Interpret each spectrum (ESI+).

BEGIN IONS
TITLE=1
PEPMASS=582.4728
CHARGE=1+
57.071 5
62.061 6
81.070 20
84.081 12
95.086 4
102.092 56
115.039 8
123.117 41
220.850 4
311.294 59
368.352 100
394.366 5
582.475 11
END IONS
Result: Ion formula C34H64NO6+; adduct and structure open. Confidence 0.93. Observed at 5.9 min.
Peak assignments: 57.071 C4H9+; 62.061 C2H8NO+; 81.070 C6H9+; 84.081 C5H10N+; 95.086 C7H11+; 102.092 C5H12NO+; 115.039 C5H7O3+; 123.117 C9H15+; 311.294 C20H39O2+; 368.352 C23H46NO2+; 582.475 C34H64NO6+ precursor

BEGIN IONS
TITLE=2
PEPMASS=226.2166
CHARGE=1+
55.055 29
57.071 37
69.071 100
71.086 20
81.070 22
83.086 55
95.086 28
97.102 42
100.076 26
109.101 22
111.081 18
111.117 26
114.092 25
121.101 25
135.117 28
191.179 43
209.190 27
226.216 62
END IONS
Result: Level 3: related to FA 18:1 amide, with -C4H8 (-56.0626 Da). Formula C14H27NO, [M+H]+. Probably C4H8 fewer (shorter chain); the site is not known. Observed at 6.2 min.
Peak assignments: 55.055 C4H7+; 57.071 C4H9+; 69.071 C5H9+; 71.086 C5H11+; 81.070 C6H9+; 83.086 C6H11+; 95.086 C7H11+; 97.102 C7H13+; 100.076 C5H10NO+; 109.101 C8H13+; 111.081 C7H11O+; 111.117 C8H15+; 114.092 C6H12NO+; 121.101 C9H13+; 191.179 C14H23+; 209.190 C14H25O+; 226.216 C14H28NO+ precursor

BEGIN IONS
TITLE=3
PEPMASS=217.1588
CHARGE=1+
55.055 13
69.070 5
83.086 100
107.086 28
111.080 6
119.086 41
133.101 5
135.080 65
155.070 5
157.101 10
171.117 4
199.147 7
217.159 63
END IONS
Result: Likely formula C15H20O ([M+H]+, ion C15H21O+). Confidence 0.93. Observed at 5.9 min.
Peak assignments: 55.055 C4H7+; 69.070 C5H9+; 83.086 C6H11+; 107.086 C8H11+; 111.080 C7H11O+; 119.086 C9H11+; 133.101 C10H13+; 135.080 C9H11O+; 157.101 C12H13+; 171.117 C13H15+; 217.159 C15H21O+ precursor

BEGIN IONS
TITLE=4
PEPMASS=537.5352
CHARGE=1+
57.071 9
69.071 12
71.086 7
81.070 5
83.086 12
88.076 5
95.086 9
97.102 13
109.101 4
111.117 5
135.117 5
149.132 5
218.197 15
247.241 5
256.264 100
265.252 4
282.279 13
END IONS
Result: Ion formula C34H69N2O2+; adduct and structure open. Confidence 0.90. Observed at 6.1 min.
Peak assignments: 57.071 C4H9+; 69.071 C5H9+; 71.086 C5H11+; 81.070 C6H9+; 83.086 C6H11+; 88.076 C4H10NO+; 95.086 C7H11+; 97.102 C7H13+; 109.101 C8H13+; 111.117 C8H15+; 135.117 C10H15+; 149.132 C11H17+; 256.264 C16H34NO+; 265.252 C18H33O+; 282.279 C18H36NO+

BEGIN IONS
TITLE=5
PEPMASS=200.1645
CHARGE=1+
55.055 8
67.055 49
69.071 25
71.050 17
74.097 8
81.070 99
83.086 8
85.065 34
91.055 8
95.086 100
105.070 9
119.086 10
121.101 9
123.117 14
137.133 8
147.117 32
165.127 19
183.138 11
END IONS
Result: Ion formula C11H22NO2+; adduct and structure open. Confidence 0.99. Observed at 6.1 min.
Peak assignments: 55.055 C4H7+; 67.055 C5H7+; 69.071 C5H9+; 71.050 C4H7O+; 74.097 C4H12N+; 81.070 C6H9+; 83.086 C6H11+; 85.065 C5H9O+; 91.055 C7H7+; 95.086 C7H11+; 105.070 C8H9+; 119.086 C9H11+; 121.101 C9H13+; 123.117 C9H15+; 137.133 C10H17+; 147.117 C11H15+; 165.127 C11H17O+; 183.138 C11H19O2+

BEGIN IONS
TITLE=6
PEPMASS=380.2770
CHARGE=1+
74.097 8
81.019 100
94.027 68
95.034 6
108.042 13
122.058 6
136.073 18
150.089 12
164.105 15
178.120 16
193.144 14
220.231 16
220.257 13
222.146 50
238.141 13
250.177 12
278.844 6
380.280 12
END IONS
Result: No annotation. Observed at 6.1 min.

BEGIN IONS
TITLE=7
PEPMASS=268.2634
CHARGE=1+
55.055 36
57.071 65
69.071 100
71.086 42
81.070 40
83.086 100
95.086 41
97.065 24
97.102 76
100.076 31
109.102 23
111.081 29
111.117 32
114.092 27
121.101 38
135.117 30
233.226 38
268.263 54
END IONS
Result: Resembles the [M+H]+ spectrum of FA 18:1 amide (m/z 282.2791); the precursor differs by -CH2. That gives C17H33NO ([M+H]+). Reads as one CH2 fewer (demethylated form or lower homolog). Observed at 6.0 min.
Peak assignments: 55.055 C4H7+; 57.071 C4H9+; 69.071 C5H9+; 71.086 C5H11+; 81.070 C6H9+; 83.086 C6H11+; 95.086 C7H11+; 97.065 C6H9O+; 97.102 C7H13+; 100.076 C5H10NO+; 109.102 C8H13+; 111.081 C7H11O+; 111.117 C8H15+; 114.092 C6H12NO+; 121.101 C9H13+; 135.117 C10H15+; 233.226 C17H29+; 268.263 C17H34NO+ precursor

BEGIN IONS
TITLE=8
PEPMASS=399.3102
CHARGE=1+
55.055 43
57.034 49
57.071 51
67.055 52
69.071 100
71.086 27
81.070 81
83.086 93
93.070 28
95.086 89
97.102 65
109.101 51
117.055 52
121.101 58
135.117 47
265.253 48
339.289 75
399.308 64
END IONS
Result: Not annotated. Observed at 6.0 min.

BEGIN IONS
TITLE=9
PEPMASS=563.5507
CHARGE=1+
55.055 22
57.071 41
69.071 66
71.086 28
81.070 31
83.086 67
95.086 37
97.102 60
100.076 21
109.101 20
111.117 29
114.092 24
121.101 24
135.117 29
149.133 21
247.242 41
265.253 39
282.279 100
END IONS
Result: Ion formula C36H71N2O2+; adduct and structure open. Likely class: Fatty Acyls. Confidence 1.00. Observed at 6.1 min.
Peak assignments: 55.055 C4H7+; 57.071 C4H9+; 69.071 C5H9+; 71.086 C5H11+; 81.070 C6H9+; 83.086 C6H11+; 95.086 C7H11+; 97.102 C7H13+; 100.076 C5H10NO+; 109.101 C8H13+; 111.117 C8H15+; 114.092 C6H12NO+; 121.101 C9H13+; 135.117 C10H15+; 149.133 C11H17+; 247.242 C18H31+; 265.253 C18H33O+; 282.279 C18H36NO+

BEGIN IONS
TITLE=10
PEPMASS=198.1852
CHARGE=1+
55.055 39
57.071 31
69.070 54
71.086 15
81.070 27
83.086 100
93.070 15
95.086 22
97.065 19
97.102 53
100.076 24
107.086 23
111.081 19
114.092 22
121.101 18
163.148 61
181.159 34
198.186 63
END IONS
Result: Ion formula C12H24NO+; adduct and structure open. Confidence 1.00. Observed at 6.1 min.
Peak assignments: 55.055 C4H7+; 57.071 C4H9+; 69.070 C5H9+; 71.086 C5H11+; 81.070 C6H9+; 83.086 C6H11+; 93.070 C7H9+; 95.086 C7H11+; 97.065 C6H9O+; 97.102 C7H13+; 100.076 C5H10NO+; 107.086 C8H11+; 111.081 C7H11O+; 114.092 C6H12NO+; 121.101 C9H13+; 163.148 C12H19+; 181.159 C12H21O+; 198.186 C12H24NO+ precursor
Possible structures for C12H25NO2 [M+H-H2O]+ (probability): 3-hydroxydodecanamide, CCCCCCCCCC(O)CC(N)=O (0.07); CCCCCCC(O)CCCCC(N)=O (in silico) (0.03); other (0.90)

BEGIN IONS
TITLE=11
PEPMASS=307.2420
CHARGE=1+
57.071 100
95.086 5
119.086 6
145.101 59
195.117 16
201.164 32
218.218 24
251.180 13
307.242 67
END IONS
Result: Ion formula C23H31+; adduct and structure open. Confidence 0.99. Observed at 6.1 min.
Peak assignments: 57.071 C4H9+; 95.086 C7H11+; 119.086 C9H11+; 145.101 C11H13+; 195.117 C15H15+; 201.164 C15H21+; 251.180 C19H23+; 307.242 C23H31+ precursor

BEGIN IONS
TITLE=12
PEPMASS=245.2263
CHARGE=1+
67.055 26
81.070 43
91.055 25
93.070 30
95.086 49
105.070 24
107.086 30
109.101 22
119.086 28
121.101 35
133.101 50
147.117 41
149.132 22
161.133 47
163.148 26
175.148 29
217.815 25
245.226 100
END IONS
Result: Ion formula C18H29+; adduct and structure open. Confidence 1.00. Observed at 6.0 min.
Peak assignments: 67.055 C5H7+; 81.070 C6H9+; 91.055 C7H7+; 93.070 C7H9+; 95.086 C7H11+; 105.070 C8H9+; 107.086 C8H11+; 109.101 C8H13+; 119.086 C9H11+; 121.101 C9H13+; 133.101 C10H13+; 147.117 C11H15+; 149.132 C11H17+; 161.133 C12H17+; 163.148 C12H19+; 175.148 C13H19+; 245.226 C18H29+ precursor

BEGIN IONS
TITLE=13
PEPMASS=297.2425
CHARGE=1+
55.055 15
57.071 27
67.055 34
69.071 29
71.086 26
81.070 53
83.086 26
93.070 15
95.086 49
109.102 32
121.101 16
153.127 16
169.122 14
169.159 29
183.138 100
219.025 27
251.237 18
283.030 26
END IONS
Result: Ion formula C18H33O3+; adduct and structure open. Confidence 1.00. Observed at 5.9 min.
Peak assignments: 55.055 C4H7+; 57.071 C4H9+; 67.055 C5H7+; 69.071 C5H9+; 71.086 C5H11+; 81.070 C6H9+; 83.086 C6H11+; 93.070 C7H9+; 95.086 C7H11+; 109.102 C8H13+; 121.101 C9H13+; 153.127 C10H17O+; 169.122 C10H17O2+; 169.159 C11H21O+; 183.138 C11H19O2+; 251.237 C17H31O+

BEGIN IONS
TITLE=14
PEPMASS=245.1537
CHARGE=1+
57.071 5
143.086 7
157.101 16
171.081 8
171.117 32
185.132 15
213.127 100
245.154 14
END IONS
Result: Ion formula C16H21O2+; adduct and structure open. Confidence 0.99. Observed at 5.9 min.
Peak assignments: 57.071 C4H9+; 143.086 C11H11+; 157.101 C12H13+; 171.081 C12H11O+; 171.117 C13H15+; 185.132 C14H17+; 213.127 C15H17O+; 245.154 C16H21O2+ precursor

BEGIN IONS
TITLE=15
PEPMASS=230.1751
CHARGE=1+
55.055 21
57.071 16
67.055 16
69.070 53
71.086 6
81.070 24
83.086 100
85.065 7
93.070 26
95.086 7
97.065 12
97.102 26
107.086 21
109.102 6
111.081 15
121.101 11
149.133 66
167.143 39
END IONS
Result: Ion formula C12H24NO3+; adduct and structure open. Confidence 1.00. Observed at 5.9 min.
Peak assignments: 55.055 C4H7+; 57.071 C4H9+; 67.055 C5H7+; 69.070 C5H9+; 71.086 C5H11+; 81.070 C6H9+; 83.086 C6H11+; 85.065 C5H9O+; 93.070 C7H9+; 95.086 C7H11+; 97.065 C6H9O+; 97.102 C7H13+; 107.086 C8H11+; 109.102 C8H13+; 111.081 C7H11O+; 121.101 C9H13+; 149.133 C11H17+; 167.143 C11H19O+

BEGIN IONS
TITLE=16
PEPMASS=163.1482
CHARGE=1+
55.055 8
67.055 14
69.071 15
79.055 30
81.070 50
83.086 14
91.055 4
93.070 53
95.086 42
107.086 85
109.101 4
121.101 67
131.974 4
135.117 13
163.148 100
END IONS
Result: Ion formula C12H19+; adduct and structure open. Confidence 0.99. Observed at 6.1 min.
Peak assignments: 55.055 C4H7+; 67.055 C5H7+; 69.071 C5H9+; 79.055 C6H7+; 81.070 C6H9+; 83.086 C6H11+; 91.055 C7H7+; 93.070 C7H9+; 95.086 C7H11+; 107.086 C8H11+; 109.101 C8H13+; 121.101 C9H13+; 135.117 C10H15+; 163.148 C12H19+ precursor

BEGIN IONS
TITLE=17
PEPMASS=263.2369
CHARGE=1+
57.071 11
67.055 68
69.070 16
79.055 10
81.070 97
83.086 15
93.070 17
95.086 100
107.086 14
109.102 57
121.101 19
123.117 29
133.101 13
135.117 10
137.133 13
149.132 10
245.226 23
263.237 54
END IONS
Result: Ion formula C18H31O+; adduct and structure open. Confidence 1.00. Observed at 6.1 min.
Peak assignments: 57.071 C4H9+; 67.055 C5H7+; 69.070 C5H9+; 79.055 C6H7+; 81.070 C6H9+; 83.086 C6H11+; 93.070 C7H9+; 95.086 C7H11+; 107.086 C8H11+; 109.102 C8H13+; 121.101 C9H13+; 123.117 C9H15+; 133.101 C10H13+; 135.117 C10H15+; 137.133 C10H17+; 149.132 C11H17+; 245.226 C18H29+; 263.237 C18H31O+ precursor

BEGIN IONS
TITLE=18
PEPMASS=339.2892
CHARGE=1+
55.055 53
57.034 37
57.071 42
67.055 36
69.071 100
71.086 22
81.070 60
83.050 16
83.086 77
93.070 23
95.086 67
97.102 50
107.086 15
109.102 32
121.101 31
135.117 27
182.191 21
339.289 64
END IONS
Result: Ion formula C21H39O3+; adduct and structure open. Likely class: Glycerolipids. Confidence 1.00. Observed at 6.0 min.
Peak assignments: 55.055 C4H7+; 57.034 C3H5O+; 57.071 C4H9+; 67.055 C5H7+; 69.071 C5H9+; 71.086 C5H11+; 81.070 C6H9+; 83.050 C5H7O+; 83.086 C6H11+; 93.070 C7H9+; 95.086 C7H11+; 97.102 C7H13+; 107.086 C8H11+; 109.102 C8H13+; 121.101 C9H13+; 135.117 C10H15+; 339.289 C21H39O3+ precursor

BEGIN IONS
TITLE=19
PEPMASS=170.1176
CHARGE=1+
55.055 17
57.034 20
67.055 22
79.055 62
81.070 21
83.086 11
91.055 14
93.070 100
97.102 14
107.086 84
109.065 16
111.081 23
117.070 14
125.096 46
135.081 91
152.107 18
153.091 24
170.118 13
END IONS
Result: Ion formula C9H16NO2+; adduct and structure open. Confidence 1.00. Observed at 5.9 min.
Peak assignments: 55.055 C4H7+; 57.034 C3H5O+; 67.055 C5H7+; 79.055 C6H7+; 81.070 C6H9+; 83.086 C6H11+; 91.055 C7H7+; 93.070 C7H9+; 97.102 C7H13+; 107.086 C8H11+; 109.065 C7H9O+; 111.081 C7H11O+; 117.070 C9H9+; 125.096 C8H13O+; 135.081 C9H11O+; 152.107 C9H14NO+; 153.091 C9H13O2+; 170.118 C9H16NO2+ precursor

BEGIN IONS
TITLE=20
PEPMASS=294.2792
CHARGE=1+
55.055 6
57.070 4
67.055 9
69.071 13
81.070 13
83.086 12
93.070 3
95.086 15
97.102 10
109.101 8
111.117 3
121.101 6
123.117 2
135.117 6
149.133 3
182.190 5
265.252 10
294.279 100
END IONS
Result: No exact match. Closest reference: FA 18:1 ([M+H-H2O]+ 265.2526), shifted by +29.0265 (+CH3N). That gives C19H36NO+. The link is tentative. Observed at 6.1 min.
Peak assignments: 55.055 C4H7+; 57.070 C4H9+; 67.055 C5H7+; 69.071 C5H9+; 81.070 C6H9+; 83.086 C6H11+; 93.070 C7H9+; 95.086 C7H11+; 97.102 C7H13+; 109.101 C8H13+; 111.117 C8H15+; 121.101 C9H13+; 123.117 C9H15+; 135.117 C10H15+; 149.133 C11H17+; 294.279 C19H36NO+ precursor

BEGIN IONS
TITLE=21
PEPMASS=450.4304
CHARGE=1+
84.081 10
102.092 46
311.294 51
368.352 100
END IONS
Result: Ion formula C29H56NO2+; adduct and structure open. Confidence 0.97. Observed at 5.8 min.
Peak assignments: 84.081 C5H10N+; 102.092 C5H12NO+; 368.352 C23H46NO2+

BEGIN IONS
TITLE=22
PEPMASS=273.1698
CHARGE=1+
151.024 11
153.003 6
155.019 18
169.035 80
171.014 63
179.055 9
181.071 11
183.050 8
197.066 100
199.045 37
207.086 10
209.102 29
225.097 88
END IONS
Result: Unassigned. Observed at 5.8 min.

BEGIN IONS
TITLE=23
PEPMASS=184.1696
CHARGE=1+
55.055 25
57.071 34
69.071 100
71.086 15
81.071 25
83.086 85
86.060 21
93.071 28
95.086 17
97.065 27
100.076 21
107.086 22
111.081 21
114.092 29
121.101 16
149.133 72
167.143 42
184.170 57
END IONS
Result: Ion formula C11H22NO+; adduct and structure open. Confidence 0.99. Observed at 6.0 min.
Peak assignments: 55.055 C4H7+; 57.071 C4H9+; 69.071 C5H9+; 71.086 C5H11+; 81.071 C6H9+; 83.086 C6H11+; 86.060 C4H8NO+; 93.071 C7H9+; 95.086 C7H11+; 97.065 C6H9O+; 100.076 C5H10NO+; 107.086 C8H11+; 111.081 C7H11O+; 114.092 C6H12NO+; 121.101 C9H13+; 149.133 C11H17+; 167.143 C11H19O+; 184.170 C11H22NO+ precursor
Possible structures for C11H23NO2 [M+H-H2O]+ (probability): 3-hydroxyundecanamide, CCCCCCCCC(O)CC(N)=O (0.23); other (0.77)

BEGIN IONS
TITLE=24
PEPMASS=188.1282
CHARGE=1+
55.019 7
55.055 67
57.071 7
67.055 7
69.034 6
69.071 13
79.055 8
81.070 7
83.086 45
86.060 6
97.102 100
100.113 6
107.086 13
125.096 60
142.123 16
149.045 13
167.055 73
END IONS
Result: Likely formula C9H17NO3 ([M+H]+, ion C9H18NO3+). Confidence 0.91. Observed at 5.9 min.
Peak assignments: 55.019 C3H3O+; 55.055 C4H7+; 57.071 C4H9+; 67.055 C5H7+; 69.034 C4H5O+; 69.071 C5H9+; 79.055 C6H7+; 81.070 C6H9+; 83.086 C6H11+; 86.060 C4H8NO+; 97.102 C7H13+; 100.113 C6H14N+; 107.086 C8H11+; 125.096 C8H13O+; 142.123 C8H16NO+

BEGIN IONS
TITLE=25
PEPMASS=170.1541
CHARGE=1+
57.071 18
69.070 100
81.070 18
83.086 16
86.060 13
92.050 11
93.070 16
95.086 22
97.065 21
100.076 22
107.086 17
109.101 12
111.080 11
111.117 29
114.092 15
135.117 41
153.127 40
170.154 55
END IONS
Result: Ion formula C10H20NO+; adduct and structure open. Confidence 1.00. Observed at 6.1 min.
Peak assignments: 57.071 C4H9+; 69.070 C5H9+; 81.070 C6H9+; 83.086 C6H11+; 86.060 C4H8NO+; 93.070 C7H9+; 95.086 C7H11+; 97.065 C6H9O+; 100.076 C5H10NO+; 107.086 C8H11+; 109.101 C8H13+; 111.080 C7H11O+; 111.117 C8H15+; 114.092 C6H12NO+; 135.117 C10H15+; 153.127 C10H17O+; 170.154 C10H20NO+ precursor

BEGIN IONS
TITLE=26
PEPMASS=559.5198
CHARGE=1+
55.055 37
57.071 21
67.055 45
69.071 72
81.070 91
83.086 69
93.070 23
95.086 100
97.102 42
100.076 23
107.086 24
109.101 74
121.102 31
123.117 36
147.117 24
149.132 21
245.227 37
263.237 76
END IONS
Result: Ion formula C36H67N2O2+; adduct and structure open. Confidence 0.95. Observed at 6.0 min.
Peak assignments: 55.055 C4H7+; 57.071 C4H9+; 67.055 C5H7+; 69.071 C5H9+; 81.070 C6H9+; 83.086 C6H11+; 93.070 C7H9+; 95.086 C7H11+; 97.102 C7H13+; 100.076 C5H10NO+; 107.086 C8H11+; 109.101 C8H13+; 121.102 C9H13+; 123.117 C9H15+; 147.117 C11H15+; 149.132 C11H17+; 245.227 C18H29+; 263.237 C18H31O+

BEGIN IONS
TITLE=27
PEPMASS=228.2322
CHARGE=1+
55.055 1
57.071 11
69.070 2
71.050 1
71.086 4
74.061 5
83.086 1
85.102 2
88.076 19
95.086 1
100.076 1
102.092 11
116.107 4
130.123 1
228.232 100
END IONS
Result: [M+H]+ of C14H29NO: Tetradecanamide, CCCCCCCCCCCCCC(N)=O, or an isomer much like it. Likely class: Fatty Acyls. Confidence 0.93. Observed at 5.8 min.
Peak assignments: 55.055 C4H7+; 57.071 C4H9+; 69.070 C5H9+; 71.050 C4H7O+; 71.086 C5H11+; 74.061 C3H8NO+; 83.086 C6H11+; 85.102 C6H13+; 88.076 C4H10NO+; 95.086 C7H11+; 100.076 C5H10NO+; 102.092 C5H12NO+; 116.107 C6H14NO+; 130.123 C7H16NO+; 228.232 C14H30NO+ precursor
Possible structures for C14H29NO [M+H]+ (probability): Tetradecanamide, CCCCCCCCCCCCCC(N)=O (0.93); other (0.07)

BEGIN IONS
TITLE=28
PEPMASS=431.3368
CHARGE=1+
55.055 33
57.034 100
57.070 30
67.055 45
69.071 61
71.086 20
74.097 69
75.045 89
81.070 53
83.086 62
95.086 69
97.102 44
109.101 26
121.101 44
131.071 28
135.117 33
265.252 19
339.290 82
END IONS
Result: Ion formula C24H47O6+; adduct and structure open. This ion alone may not settle the call. Confidence 0.95. Observed at 6.1 min.
Peak assignments: 55.055 C4H7+; 57.034 C3H5O+; 57.070 C4H9+; 67.055 C5H7+; 69.071 C5H9+; 71.086 C5H11+; 75.045 C3H7O2+; 81.070 C6H9+; 83.086 C6H11+; 95.086 C7H11+; 97.102 C7H13+; 109.101 C8H13+; 121.101 C9H13+; 131.071 C6H11O3+; 135.117 C10H15+; 339.290 C21H39O3+

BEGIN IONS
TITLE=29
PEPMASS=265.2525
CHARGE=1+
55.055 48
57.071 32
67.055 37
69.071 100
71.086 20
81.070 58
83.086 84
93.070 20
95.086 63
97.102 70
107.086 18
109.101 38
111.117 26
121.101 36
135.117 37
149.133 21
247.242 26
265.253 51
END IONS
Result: Ion formula C18H33O+; adduct and structure open. Confidence 1.00. Possibly an in-source product of scan 28. Observed at 6.1 min.
Peak assignments: 55.055 C4H7+; 57.071 C4H9+; 67.055 C5H7+; 69.071 C5H9+; 71.086 C5H11+; 81.070 C6H9+; 83.086 C6H11+; 93.070 C7H9+; 95.086 C7H11+; 97.102 C7H13+; 107.086 C8H11+; 109.101 C8H13+; 111.117 C8H15+; 121.101 C9H13+; 135.117 C10H15+; 149.133 C11H17+; 247.242 C18H31+; 265.253 C18H33O+ precursor

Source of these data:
Listed for the study as a whole: Botrytis cinerea, Bacillus subtilis
Mass spectrometer: Q Exactive HF
Method: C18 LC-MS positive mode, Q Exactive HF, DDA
Title: Botrytis-Bacillus - Interaction
